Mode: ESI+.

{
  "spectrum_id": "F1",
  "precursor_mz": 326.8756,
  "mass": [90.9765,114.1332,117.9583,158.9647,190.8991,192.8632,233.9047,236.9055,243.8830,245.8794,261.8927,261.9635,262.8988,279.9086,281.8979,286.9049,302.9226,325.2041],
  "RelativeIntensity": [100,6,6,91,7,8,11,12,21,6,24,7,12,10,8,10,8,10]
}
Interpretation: Unknown. tR 801 s.

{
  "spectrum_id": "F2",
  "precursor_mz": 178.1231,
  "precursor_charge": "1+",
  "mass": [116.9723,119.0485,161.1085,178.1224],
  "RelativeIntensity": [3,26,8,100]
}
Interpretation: The ion is C11H16NO+. tR 772 s.
Peaks:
178.1224 C11H16NO+ precursor
119.0485 C8H7O+ (C3H9N lost)

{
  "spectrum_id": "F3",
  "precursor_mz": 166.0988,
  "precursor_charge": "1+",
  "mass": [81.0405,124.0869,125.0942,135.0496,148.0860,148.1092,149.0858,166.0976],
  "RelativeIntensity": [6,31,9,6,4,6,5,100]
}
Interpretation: Likely formula C8H11N3O ([M+H]+, ion C8H12N3O+). tR 799 s.
Chance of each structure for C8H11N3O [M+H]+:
N-(4,6-dimethylpyrimidin-2-yl)acetamide, CC(=O)Nc1nc(C)cc(C)n1 (5%)
N-(2,5-dimethylpyrimidin-4-yl)acetamide, CC(=O)Nc1nc(C)ncc1C (in silico) (5%)
not listed (90%)
Peaks:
166.0976 C8H12N3O+ precursor
148.0860 C8H10N3+ (H2O lost)
124.0869 C6H10N3+ (C2H2O lost)

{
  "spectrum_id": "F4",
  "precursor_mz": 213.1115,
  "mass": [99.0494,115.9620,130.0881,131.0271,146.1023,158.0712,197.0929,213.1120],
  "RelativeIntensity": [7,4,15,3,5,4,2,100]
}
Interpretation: Unknown. tR 772 s.

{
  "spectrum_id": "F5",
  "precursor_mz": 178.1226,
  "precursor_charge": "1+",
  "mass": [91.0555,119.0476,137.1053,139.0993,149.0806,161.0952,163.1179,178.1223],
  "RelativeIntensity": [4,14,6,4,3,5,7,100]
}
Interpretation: Likely formula C11H15NO ([M+H]+, ion C11H16NO+). tR 791 s.
Chance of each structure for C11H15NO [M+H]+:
4-amino-1-(4-methylphenyl)butan-1-one, Cc1ccc(C(=O)CCCN)cc1 (13%)
(2,2-Dimethyl-2,3-dihydro-1-benzofuran-7-yl)methylamine, CC1(C)Cc2cccc(CN)c2O1 (4%)
not listed (83%)
Peaks:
178.1223 C11H16NO+ precursor
161.0952 C11H13O+ (NH3 lost)
119.0476 C8H7O+ (C3H9N lost)

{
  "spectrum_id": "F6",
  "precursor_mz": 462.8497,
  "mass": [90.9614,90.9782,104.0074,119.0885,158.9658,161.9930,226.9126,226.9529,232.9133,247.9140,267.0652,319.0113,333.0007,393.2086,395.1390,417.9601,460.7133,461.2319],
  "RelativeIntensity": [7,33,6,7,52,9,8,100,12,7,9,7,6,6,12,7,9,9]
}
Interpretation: No confident match or formula. tR 823 s.

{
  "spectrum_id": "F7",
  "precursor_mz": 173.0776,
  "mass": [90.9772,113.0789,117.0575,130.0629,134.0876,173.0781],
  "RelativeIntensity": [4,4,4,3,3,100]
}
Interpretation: Unknown. tR 813 s.

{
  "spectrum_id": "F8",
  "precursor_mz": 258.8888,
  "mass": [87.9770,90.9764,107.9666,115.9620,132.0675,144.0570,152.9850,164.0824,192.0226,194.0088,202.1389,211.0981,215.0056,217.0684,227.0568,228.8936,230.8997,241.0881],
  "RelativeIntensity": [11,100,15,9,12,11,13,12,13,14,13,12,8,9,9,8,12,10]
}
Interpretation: No confident match or formula. tR 786 s.

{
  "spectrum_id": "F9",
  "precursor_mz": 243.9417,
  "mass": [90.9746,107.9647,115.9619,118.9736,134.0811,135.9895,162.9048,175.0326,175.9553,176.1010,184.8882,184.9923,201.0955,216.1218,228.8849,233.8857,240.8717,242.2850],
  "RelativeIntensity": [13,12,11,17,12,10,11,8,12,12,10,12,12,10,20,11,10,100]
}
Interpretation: Unassigned. tR 843 s.

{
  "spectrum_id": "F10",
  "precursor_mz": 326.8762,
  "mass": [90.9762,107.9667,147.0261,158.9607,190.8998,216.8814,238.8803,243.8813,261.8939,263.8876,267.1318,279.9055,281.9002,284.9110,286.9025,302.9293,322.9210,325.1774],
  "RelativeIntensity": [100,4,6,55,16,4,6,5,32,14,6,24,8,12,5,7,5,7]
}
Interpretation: Unassigned. tR 802 s.

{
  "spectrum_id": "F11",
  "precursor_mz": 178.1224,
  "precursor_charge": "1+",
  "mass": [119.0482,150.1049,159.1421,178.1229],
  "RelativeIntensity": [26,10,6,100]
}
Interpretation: The ion is C11H16NO+. tR 786 s.
Peaks:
178.1229 C11H16NO+ precursor
119.0482 C8H7O+ (C3H9N lost)

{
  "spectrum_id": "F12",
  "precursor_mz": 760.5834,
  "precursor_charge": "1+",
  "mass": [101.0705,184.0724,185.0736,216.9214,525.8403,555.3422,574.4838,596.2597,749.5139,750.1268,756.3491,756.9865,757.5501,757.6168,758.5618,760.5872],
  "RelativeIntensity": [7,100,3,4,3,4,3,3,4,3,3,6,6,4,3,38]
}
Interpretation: [M+H]+ of PC 34:1, C42H82NO8P (rule-based lipid annotation). tR 846 s.
Peaks:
760.5872 C42H83NO8P+ precursor
184.0724 C5H15NO4P+

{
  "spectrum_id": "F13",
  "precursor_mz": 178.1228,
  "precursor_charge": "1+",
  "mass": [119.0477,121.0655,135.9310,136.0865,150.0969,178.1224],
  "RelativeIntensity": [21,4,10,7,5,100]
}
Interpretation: The ion is C11H16NO+. tR 790 s.
Peaks:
178.1224 C11H16NO+ precursor
121.0655 C8H9O+ (C3H7N lost)
119.0477 C8H7O+ (C3H9N lost)

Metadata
MS platform: maXis
Run type: blank
Project: CalTech murine model autism study
